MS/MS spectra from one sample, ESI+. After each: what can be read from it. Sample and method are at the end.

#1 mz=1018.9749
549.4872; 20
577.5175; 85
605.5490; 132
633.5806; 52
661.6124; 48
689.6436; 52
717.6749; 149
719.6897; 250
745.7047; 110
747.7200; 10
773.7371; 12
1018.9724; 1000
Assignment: Lipid: TG 62:1 (C65H124O6, [M+NH4]+). Retention time: 733 s.
Annotated peaks: 577.5175: C37H69O4+; 605.5490: C39H73O4+; 633.5806: C41H77O4+; 661.6124: C43H81O4+; 689.6436: C45H85O4+; 717.6749: C47H89O4+; 719.6897: C47H91O4+; 745.7047: C49H93O4+; 747.7200: C49H95O4+; 773.7371: C51H97O4+; 1018.9724: C65H128NO6+ precursor

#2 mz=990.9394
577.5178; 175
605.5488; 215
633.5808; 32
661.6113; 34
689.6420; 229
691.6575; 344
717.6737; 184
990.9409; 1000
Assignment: triacylglycerol; TG 60:1; C63H120O6; [M+NH4]+. Only the total of carbons and double bonds is known. Retention time: 710 s.
Annotated peaks: 577.5178: C37H69O4+; 605.5488: C39H73O4+; 633.5808: C41H77O4+; 661.6113: C43H81O4+; 689.6420: C45H85O4+; 691.6575: C45H87O4+; 717.6737: C47H89O4+; 990.9409: C63H124NO6+ precursor

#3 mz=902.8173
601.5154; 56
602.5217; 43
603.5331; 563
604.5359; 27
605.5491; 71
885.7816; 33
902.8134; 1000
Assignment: triacylglycerol; TG 54:3; C57H104O6; [M+NH4]+. Only the total of carbons and double bonds is known. Retention time: 962 s.
Annotated peaks: 603.5331: C39H71O4+; 605.5491: C39H73O4+; 902.8134: C57H108NO6+ precursor

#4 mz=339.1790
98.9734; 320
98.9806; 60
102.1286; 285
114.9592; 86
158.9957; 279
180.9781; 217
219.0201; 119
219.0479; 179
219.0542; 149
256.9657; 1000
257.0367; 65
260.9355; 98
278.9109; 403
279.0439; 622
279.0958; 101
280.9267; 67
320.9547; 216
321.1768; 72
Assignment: Unassigned. Retention time: 943 s.

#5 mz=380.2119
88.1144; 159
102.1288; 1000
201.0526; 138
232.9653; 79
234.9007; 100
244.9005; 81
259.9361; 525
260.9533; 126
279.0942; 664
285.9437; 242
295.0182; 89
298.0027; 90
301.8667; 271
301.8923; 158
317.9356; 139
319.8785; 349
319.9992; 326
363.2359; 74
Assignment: No annotation. Retention time: 740 s.

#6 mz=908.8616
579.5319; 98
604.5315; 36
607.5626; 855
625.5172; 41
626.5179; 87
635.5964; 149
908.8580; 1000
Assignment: Lipid: TG 54:0 (C57H110O6, [M+NH4]+). Retention time: 761 s.
Annotated peaks: 579.5319: C37H71O4+; 607.5626: C39H75O4+; 635.5964: C41H79O4+; 908.8580: C57H114NO6+ precursor

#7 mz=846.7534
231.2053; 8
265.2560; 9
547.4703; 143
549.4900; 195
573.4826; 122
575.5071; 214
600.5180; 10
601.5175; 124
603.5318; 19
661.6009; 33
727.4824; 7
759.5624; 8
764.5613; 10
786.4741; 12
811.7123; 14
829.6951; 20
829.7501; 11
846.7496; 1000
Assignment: Level 3: TG 50:3 | C53H96O6 | [M+NH4]+. Retention time: 970 s.
Annotated peaks: 547.4703: C35H63O4+; 549.4900: C35H65O4+; 575.5071: C37H67O4+; 600.5180: C35H70NO6+; 601.5175: C39H69O4+; 603.5318: C39H71O4+; 661.6009: C42H79NO4+•; 846.7496: C53H100NO6+ precursor

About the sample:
Study design: Study of how chronic exercise training and an acute exercise session affect metabolic risk factors and adipose tissue in overweight adults. Adipose tissue was sampled before and one hour after a 1 h exercise session. Pooled plasma, lipid standards and experiment pools serve as controls.
Run type: pooled QC
Method: QTOF positive mode
Study: Metabolomics Workbench ST000777 - GNPS - Metabolic Adaptations to Chronic and Acute Exercise in Overweight Adults (ATX-Study) preliminary data
Accession: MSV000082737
